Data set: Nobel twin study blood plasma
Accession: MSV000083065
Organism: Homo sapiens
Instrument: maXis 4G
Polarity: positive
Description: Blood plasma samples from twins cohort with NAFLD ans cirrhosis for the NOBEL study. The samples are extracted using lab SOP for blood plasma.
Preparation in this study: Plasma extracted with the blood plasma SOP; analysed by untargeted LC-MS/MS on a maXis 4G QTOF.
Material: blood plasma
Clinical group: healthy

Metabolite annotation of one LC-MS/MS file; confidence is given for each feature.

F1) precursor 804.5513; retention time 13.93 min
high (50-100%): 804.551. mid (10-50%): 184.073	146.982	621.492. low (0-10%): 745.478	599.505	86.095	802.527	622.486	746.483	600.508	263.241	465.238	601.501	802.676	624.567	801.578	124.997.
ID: Composition C44H80NNaO8P+; not identified further. Class: Glycerophospholipids. Confidence 0.98.
Peak assignments: m/z 86.095 C5H12N+; m/z 146.982 C2H5NaO4P+; m/z 465.238 C23H39NaO6P+; m/z 599.505 C39H67O4+; m/z 624.567 C40H75NNaO2+; m/z 745.478 C41H71NaO8P+ loss of C3H9N; m/z 804.551 precursor

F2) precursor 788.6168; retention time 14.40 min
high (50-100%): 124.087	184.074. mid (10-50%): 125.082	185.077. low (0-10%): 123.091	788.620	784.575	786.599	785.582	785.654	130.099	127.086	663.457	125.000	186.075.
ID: Level 3: PC 36:1 | C44H86NO8P | [M+H]+. Sum composition; the individual chains are not resolved.
Peak assignments: m/z 184.074 C5H15NO4P+; m/z 788.620 precursor

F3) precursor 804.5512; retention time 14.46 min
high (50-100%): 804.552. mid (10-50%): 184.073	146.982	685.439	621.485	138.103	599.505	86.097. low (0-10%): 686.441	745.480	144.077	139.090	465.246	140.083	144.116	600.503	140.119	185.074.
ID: Composition C44H80NNaO8P+; not identified further. Class: Glycerophospholipids. Confidence 0.95.
Peak assignments: m/z 86.097 C5H12N+; m/z 146.982 C2H5NaO4P+; m/z 599.505 C39H67O4+; m/z 745.480 C41H71NaO8P+ loss of C3H9N; m/z 804.552 precursor

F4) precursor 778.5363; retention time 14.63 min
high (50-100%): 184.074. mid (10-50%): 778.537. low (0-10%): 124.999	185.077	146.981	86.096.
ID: Ion C44H77NO8P+, likely [M+H]+ of C44H76NO8P; structure open. Class: Glycerophospholipids. Confidence 0.97.
Peak assignments: m/z 124.999 C2H6O4P+; m/z 184.074 C5H15NO4P+; m/z 778.537 precursor

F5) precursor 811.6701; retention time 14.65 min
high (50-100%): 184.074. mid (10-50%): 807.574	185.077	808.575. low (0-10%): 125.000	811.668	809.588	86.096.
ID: SM 42:3;O2, C47H91N2O6P, [M+H]+; sphingomyelin by its class-specific fragments.
Peak assignments: m/z 125.000 C2H6O4P+; m/z 184.074 C5H15NO4P+; m/z 811.668 precursor
